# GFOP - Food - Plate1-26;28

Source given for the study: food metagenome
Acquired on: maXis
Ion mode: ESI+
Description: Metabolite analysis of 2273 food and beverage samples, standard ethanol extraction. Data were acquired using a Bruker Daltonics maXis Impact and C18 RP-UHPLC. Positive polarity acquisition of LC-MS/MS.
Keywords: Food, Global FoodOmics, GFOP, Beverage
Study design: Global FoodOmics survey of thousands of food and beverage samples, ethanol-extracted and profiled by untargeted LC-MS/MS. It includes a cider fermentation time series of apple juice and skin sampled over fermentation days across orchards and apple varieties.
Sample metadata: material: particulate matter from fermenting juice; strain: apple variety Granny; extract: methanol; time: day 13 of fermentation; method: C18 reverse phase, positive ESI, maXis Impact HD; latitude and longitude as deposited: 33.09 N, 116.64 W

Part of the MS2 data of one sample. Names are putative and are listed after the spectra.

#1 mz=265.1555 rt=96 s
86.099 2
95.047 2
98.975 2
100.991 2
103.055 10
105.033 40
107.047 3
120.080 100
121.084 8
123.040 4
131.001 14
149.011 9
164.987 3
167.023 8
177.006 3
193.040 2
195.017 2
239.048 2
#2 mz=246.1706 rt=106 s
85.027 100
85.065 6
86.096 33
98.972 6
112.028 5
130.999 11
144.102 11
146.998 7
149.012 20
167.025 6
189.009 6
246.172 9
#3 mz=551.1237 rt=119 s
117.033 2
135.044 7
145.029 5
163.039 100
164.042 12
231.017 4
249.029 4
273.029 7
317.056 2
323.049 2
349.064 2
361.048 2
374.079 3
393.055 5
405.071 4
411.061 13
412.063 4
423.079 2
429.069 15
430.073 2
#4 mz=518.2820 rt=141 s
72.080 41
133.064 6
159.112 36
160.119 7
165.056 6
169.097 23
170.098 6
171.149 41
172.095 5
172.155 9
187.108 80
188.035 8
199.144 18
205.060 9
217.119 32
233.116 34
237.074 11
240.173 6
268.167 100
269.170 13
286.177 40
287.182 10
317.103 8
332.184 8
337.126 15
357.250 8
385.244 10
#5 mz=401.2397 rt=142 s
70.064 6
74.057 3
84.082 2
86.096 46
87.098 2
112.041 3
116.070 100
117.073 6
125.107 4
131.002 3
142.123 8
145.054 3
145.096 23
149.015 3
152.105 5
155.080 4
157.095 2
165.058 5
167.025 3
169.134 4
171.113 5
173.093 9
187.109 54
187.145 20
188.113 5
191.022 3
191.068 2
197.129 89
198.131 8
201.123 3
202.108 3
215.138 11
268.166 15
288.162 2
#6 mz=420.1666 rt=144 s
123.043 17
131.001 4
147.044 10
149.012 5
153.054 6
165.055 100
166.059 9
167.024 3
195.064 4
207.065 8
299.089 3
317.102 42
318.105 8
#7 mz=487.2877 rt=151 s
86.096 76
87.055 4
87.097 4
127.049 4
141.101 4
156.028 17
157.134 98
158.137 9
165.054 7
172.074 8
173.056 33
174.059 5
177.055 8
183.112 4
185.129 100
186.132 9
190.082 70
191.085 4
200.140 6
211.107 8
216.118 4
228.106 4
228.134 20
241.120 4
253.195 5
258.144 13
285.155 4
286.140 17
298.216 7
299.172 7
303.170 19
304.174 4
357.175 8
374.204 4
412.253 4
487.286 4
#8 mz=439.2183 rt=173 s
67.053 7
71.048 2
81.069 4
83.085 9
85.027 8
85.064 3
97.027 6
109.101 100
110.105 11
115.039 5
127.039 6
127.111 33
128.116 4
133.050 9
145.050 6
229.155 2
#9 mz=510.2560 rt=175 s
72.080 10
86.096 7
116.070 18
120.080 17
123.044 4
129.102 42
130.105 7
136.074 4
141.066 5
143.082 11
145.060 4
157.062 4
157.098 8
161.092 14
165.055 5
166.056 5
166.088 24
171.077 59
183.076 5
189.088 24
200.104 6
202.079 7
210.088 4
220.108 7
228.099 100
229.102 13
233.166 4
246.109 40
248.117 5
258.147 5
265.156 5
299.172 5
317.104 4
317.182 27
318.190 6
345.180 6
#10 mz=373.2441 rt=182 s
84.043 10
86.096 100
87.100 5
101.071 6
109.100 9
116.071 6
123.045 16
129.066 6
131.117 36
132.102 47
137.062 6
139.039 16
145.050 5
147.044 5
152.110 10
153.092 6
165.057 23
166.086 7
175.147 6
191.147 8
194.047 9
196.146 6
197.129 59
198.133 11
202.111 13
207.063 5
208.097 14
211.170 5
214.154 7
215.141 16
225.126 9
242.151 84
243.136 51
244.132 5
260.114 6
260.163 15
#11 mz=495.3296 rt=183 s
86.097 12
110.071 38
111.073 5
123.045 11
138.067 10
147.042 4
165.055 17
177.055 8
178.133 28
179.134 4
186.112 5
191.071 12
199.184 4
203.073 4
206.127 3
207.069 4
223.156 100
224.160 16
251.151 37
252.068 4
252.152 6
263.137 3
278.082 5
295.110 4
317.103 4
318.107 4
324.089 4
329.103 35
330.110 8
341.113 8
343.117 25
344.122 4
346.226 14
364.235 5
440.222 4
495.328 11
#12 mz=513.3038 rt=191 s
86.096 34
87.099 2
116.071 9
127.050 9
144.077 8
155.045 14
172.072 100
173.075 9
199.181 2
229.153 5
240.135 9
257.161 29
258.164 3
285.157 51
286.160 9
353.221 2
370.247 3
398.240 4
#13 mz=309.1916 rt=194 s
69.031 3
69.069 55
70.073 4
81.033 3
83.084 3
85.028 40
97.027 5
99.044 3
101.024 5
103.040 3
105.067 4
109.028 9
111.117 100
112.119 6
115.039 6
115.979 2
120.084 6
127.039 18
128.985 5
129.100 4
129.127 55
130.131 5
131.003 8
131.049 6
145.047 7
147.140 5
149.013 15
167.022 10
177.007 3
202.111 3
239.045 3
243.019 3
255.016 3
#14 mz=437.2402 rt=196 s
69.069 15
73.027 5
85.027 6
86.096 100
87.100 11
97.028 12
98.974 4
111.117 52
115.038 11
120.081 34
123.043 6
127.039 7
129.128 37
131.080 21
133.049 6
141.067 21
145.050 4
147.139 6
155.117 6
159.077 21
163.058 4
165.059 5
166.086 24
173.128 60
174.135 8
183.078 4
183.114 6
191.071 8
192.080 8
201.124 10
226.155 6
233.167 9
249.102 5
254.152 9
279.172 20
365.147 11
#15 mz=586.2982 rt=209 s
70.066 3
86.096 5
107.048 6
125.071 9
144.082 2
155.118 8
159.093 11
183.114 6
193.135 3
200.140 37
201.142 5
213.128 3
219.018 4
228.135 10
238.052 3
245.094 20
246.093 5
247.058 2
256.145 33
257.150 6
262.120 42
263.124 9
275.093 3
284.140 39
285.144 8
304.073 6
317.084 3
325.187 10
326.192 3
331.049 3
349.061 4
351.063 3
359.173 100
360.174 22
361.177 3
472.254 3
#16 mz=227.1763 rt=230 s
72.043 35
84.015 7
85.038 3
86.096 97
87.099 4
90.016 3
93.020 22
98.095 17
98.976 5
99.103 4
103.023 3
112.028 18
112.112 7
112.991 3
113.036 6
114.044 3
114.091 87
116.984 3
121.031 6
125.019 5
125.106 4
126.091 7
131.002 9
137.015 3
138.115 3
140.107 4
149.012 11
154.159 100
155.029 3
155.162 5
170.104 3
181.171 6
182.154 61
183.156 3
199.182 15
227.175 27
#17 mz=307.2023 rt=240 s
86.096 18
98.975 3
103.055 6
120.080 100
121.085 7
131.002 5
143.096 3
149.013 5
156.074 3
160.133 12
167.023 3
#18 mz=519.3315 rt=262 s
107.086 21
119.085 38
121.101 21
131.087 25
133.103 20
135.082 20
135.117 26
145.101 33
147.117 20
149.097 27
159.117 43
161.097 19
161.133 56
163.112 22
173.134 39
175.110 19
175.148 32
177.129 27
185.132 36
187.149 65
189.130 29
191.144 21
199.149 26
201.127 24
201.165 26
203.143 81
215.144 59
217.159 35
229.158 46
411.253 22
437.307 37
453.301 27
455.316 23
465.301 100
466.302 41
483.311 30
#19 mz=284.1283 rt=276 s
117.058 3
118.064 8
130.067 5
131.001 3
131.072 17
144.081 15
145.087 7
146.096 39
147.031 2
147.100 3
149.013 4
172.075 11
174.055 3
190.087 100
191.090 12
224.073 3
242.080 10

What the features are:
1 (265.1555): Likely formula C14H20N2O3 ([M+H]+, ion C14H21N2O3+). Likely class: Carboxylic acids and derivatives. Confidence 0.98.
Annotated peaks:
  103.055 = C8H7+ (C6H14N2O3 lost)
  105.033 = C7H5O+ (C7H16N2O2 lost)
  120.080 = C8H10N+ (C6H11NO3 lost)
2 (246.1706): Ion formula C12H24NO4+; adduct and structure open. Confidence 0.97.
Annotated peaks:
  85.027 = C4H5O2+ (C8H19NO2 lost)
  85.065 = C5H9O+ (C7H15NO3 lost)
  86.096 = C5H12N+ (C7H12O4 lost)
  144.102 = C7H14NO2+ (C5H10O2 lost)
  246.172 = precursor
3 (551.1237): Unassigned.
4 (518.2820): Likely formula C22H39N5O9 ([M+H]+, ion C22H40N5O9+).
Ranked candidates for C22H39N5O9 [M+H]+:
  11% CC(C)C(N)C(=O)NC(CO)C(=O)NC(C(=O)NC(C(=O)NC(CC(=O)O)C(=O)O)C(C)C)C(C)C (in silico)
  5% CC(C)C(NC(=O)C(N)CO)C(=O)NC(C(=O)NC(C(=O)NC(CC(=O)O)C(=O)O)C(C)C)C(C)C (in silico)
  84% none of these
Annotated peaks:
  133.064 = C9H9O+
  159.112 = C7H15N2O2+
  160.119 = C5H14N5O+
  169.097 = C8H13N2O2+
  171.149 = C9H19N2O+
  187.108 = C8H15N2O3+
  199.144 = C10H19N2O2+
  205.060 = C10H9N2O3+
  217.119 = C9H17N2O4+
  233.116 = C12H15N3O2+•
  237.074 = C10H11N3O4+•
  332.184 = C19H26NO4+ (C3H14N4O5 lost)
5 (401.2397): Likely formula C18H32N4O6 ([M+H]+, ion C18H33N4O6+). Likely class: Polypeptides.
Ranked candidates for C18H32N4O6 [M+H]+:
  13% CC(C)CC(N)C(=O)NC(C(=O)NC(C)C(=O)N1CCCC1C(=O)O)C(C)O (in silico)
  6% CCC(C)C(N)C(=O)NC(C(=O)NC(C)C(=O)N1CCCC1C(=O)O)C(C)O (in silico)
  81% none of these
Annotated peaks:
  70.064 = C4H8N+
  86.096 = C5H12N+
  116.070 = C5H10NO2+
  142.123 = C8H16NO+
  155.080 = C7H11N2O2+
  171.113 = C8H15N2O2+
  173.093 = C7H13N2O3+
  187.145 = C9H19N2O2+
  215.138 = C10H19N2O3+ (C8H14N2O3 lost)
  268.166 = C13H22N3O3+ (C5H11NO3 lost)
6 (420.1666): Ion formula C21H26NO8+; adduct and structure open. Confidence 0.91.
Annotated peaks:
  123.043 = C7H7O2+
  147.044 = C9H7O2+
  153.054 = C8H9O3+
  165.055 = C9H9O3+
  207.065 = C11H11O4+
  317.102 = C17H17O6+ (C4H9NO2 lost)
7 (487.2877): Likely formula C21H38N6O7 ([M+H]+, ion C21H39N6O7+). Likely class: Polypeptides.
Annotated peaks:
  86.096 = C5H12N+
  156.028 = C4H4N4O3+•
  165.054 = C9H9O3+
  177.055 = C10H9O3+
  185.129 = C9H17N2O2+
  190.082 = C6H12N3O4+
  200.140 = C9H18N3O2+
  211.107 = C10H15N2O3+
  228.134 = C10H18N3O3+
  258.144 = C11H20N3O4+
  285.155 = C12H21N4O4+
  286.140 = C12H20N3O5+
  357.175 = C15H25N4O6+ (C6H14N2O lost)
  487.286 = precursor
8 (439.2183): Likely formula C19H34O11 ([M+H]+, ion C19H35O11+). Likely class: Fatty Acyls. Confidence 0.73.
Annotated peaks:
  67.053 = C5H7+
  83.085 = C6H11+
  97.027 = C5H5O2+
  109.101 = C8H13+
  115.039 = C5H7O3+
  127.039 = C6H7O3+
  127.111 = C8H15O+
  133.050 = C5H9O4+
  145.050 = C6H9O4+
9 (510.2560): Likely formula C23H35N5O8 ([M+H]+, ion C23H36N5O8+). Likely class: Polypeptides.
Ranked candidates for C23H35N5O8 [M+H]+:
  15% CC(C)C(NC(=O)CNC(=O)C(NC(=O)C(N)CO)C(C)O)C(=O)NC(Cc1ccccc1)C(=O)O (in silico)
  85% none of these
Annotated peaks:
  72.080 = C4H10N+
  86.096 = C5H12N+
  116.070 = C5H10NO2+
  120.080 = C8H10N+
  123.044 = C7H7O2+
  129.102 = C6H13N2O+
  141.066 = C6H9N2O2+
  143.082 = C6H11N2O2+
  145.060 = C5H9N2O3+
  161.092 = C6H13N2O3+
  171.077 = C7H11N2O3+
  183.076 = C8H11N2O3+
  220.108 = C11H14N3O2+
  228.099 = C11H16O5+•
  248.117 = C16H14N3+
  317.182 = C13H25N4O5+ (C10H11NO3 lost)
  318.190 = C15H28NO6+ (C8H8N4O2 lost)
  345.180 = C19H25N2O4+ (C4H11N3O4 lost)
10 (373.2441): Likely formula C17H32N4O5 ([M+H]+, ion C17H33N4O5+). Confidence 0.96.
Annotated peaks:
  86.096 = C5H12N+
  101.071 = C4H9N2O+
  109.100 = C8H13+
  116.071 = C5H10NO2+
  123.045 = C7H7O2+
  129.066 = C5H9N2O2+
  131.117 = C6H15N2O+
  132.102 = C6H14NO2+
  139.039 = C7H7O3+
  147.044 = C9H7O2+
  165.057 = C12H7N+•
  166.086 = C9H12NO2+
  175.147 = C13H19+ (C4H14N4O5 lost)
  214.154 = C10H20N3O2+ (C7H13NO3 lost)
  243.136 = C14H17N3O+•
  244.132 = C15H18NO2+ (C2H15N3O3 lost)
  260.163 = C16H22NO2+ (CH11N3O3 lost)
11 (495.3296): Likely formula C24H42N6O5 ([M+H]+, ion C24H43N6O5+).
Annotated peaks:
  86.097 = C5H12N+
  110.071 = C5H8N3+
  177.055 = C10H9O3+
  178.133 = C10H16N3+
  186.112 = C9H16NO3+
  191.071 = C11H11O3+
  223.156 = C13H21NO2+•
  251.151 = C14H21NO3+•
  346.226 = C23H28N3+ (CH15N3O5 lost)
  495.328 = precursor
12 (513.3038): Likely formula C23H40N6O7 ([M+H]+, ion C23H41N6O7+). Likely class: Polypeptides. Confidence 0.99.
Annotated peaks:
  86.096 = C5H12N+
  116.071 = C5H10NO2+
  127.050 = C5H7N2O2+
  144.077 = C5H10N3O2+
  155.045 = C6H7N2O3+
  172.072 = C6H10N3O3+
  257.161 = C11H21N4O3+
  285.157 = C14H23NO5+•
  398.240 = C18H32N5O5+ (C5H9NO2 lost)
13 (309.1916): Likely formula C14H28O7 ([M+H]+, ion C14H29O7+). Likely class: Fatty Acyls. Confidence 0.98.
Annotated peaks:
  85.028 = C4H5O2+
  101.024 = C4H5O3+
  109.028 = C6H5O2+
  111.117 = C8H15+ (C6H14O7 lost)
  115.039 = C5H7O3+ (C9H22O4 lost)
  127.039 = C6H7O3+ (C8H22O4 lost)
  129.127 = C8H17O+ (C6H12O6 lost)
  131.049 = C9H7O+ (C5H22O6 lost)
14 (437.2402): Likely formula C21H32N4O6 ([M+H]+, ion C21H33N4O6+). Likely class: Polypeptides. Confidence 0.98.
Ranked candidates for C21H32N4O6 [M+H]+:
  12% CCC(C)C(NC(=O)C(CO)NC(=O)C(C)N)C(=O)NC(Cc1ccccc1)C(=O)O (in silico)
  3% CC(C)CC(NC(=O)C(CO)NC(=O)C(C)N)C(=O)NC(Cc1ccccc1)C(=O)O (in silico)
  85% none of these
Annotated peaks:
  86.096 = C5H12N+
  97.028 = C5H5O2+
  111.117 = C8H15+
  115.038 = C5H7O3+
  120.081 = C8H10N+
  123.043 = C7H7O2+
  127.039 = C6H7O3+
  129.128 = C8H17O+
  131.080 = C5H11N2O2+
  133.049 = C5H9O4+
  147.139 = C8H19O2+
  155.117 = C8H15N2O+
  159.077 = C6H11N2O3+
  166.086 = C9H12NO2+
  173.128 = C8H17N2O2+
  192.080 = C14H10N+
  201.124 = C9H17N2O3+
  226.155 = C11H20N3O2+
  279.172 = C18H21N3+•
  365.147 = C16H21N4O6+ (C5H12 lost)
15 (586.2982): Likely formula C28H39N7O7 ([M+H]+, ion C28H40N7O7+). Likely class: Polypeptides. Confidence 0.92.
Ranked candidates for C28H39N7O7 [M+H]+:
  9% CCC(C)C(NC(=O)C(N)CC(N)=O)C(=O)N1CCCC1C(=O)NC(Cc1c[nH]c2ccccc12)C(=O)NCC(=O)O (in silico)
  4% CC(C)CC(NC(=O)C(N)CC(N)=O)C(=O)N1CCCC1C(=O)NC(Cc1c[nH]c2ccccc12)C(=O)NCC(=O)O (in silico)
  87% none of these
Annotated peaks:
  86.096 = C5H12N+
  125.071 = C6H9N2O+
  155.118 = C8H15N2O+
  200.140 = C9H18N3O2+
  245.094 = C16H11N3+•
  256.145 = C15H18N3O+
  262.120 = C15H18O4+•
  325.187 = C15H25N4O4+
16 (227.1763): Ion formula C12H23N2O2+; adduct and structure open. Likely class: Carboxylic acids and derivatives.
Annotated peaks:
  86.096 = C5H12N+ (C7H11NO2 lost)
  93.020 = C5H3NO+•
  112.112 = C7H14N+ (C5H9NO2 lost)
  114.091 = C6H12NO+ (C6H11NO lost)
  125.106 = C7H13N2+ (C5H10O2 lost)
  126.091 = C7H12NO+ (C5H11NO lost)
  154.159 = C10H20N+ (C2H3NO2 lost)
  182.154 = C11H20NO+ (CH3NO lost)
  227.175 = precursor
17 (307.2023): Likely formula C17H26N2O3 ([M+H]+, ion C17H27N2O3+). Likely class: Carboxylic acids and derivatives. Confidence 0.99.
Ranked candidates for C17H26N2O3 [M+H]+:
  20% CCOC(=O)C(CC(C)C)NC(=O)C(N)Cc1ccccc1 (in silico)
  80% none of these
Annotated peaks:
  86.096 = C5H12N+
  103.055 = C8H7+
  120.080 = C8H10N+ (C9H17NO3 lost)
  160.133 = C8H18NO2+ (C9H9NO lost)
18 (519.3315): Likely formula C30H46O7 ([M+H]+, ion C30H47O7+). Confidence 0.97.
Annotated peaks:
  107.086 = C8H11+
  119.085 = C9H11+
  121.101 = C9H13+
  135.117 = C10H15+
  145.101 = C11H13+
  147.117 = C11H15+
  149.097 = C10H13O+
  159.117 = C12H15+
  161.097 = C11H13O+
  161.133 = C12H17+
  163.112 = C11H15O+
  175.148 = C13H19+
  185.132 = C14H17+
  201.127 = C14H17O+
  203.143 = C14H19O+
  229.158 = C16H21O+
  453.301 = C29H41O4+ (CH6O3 lost)
  455.316 = C29H43O4+ (CH2O2 + H2O lost)
  465.301 = C30H41O4+ (3 H2O lost)
  483.311 = C30H43O5+ (2 H2O lost)
19 (284.1283): Likely formula C17H17NO3 ([M+H]+, ion C17H18NO3+).
Annotated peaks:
  118.064 = C8H8N+ (C9H10O3 lost)
  131.072 = C9H9N+•
  144.081 = C10H10N+ (C7H8O3 lost)
  146.096 = C10H12N+ (C7H6O3 lost)
  172.075 = C11H10NO+ (C6H8O2 lost)
  190.087 = C11H12NO2+ (C6H6O lost)
  242.080 = C14H12NO3+ (C3H6 lost)
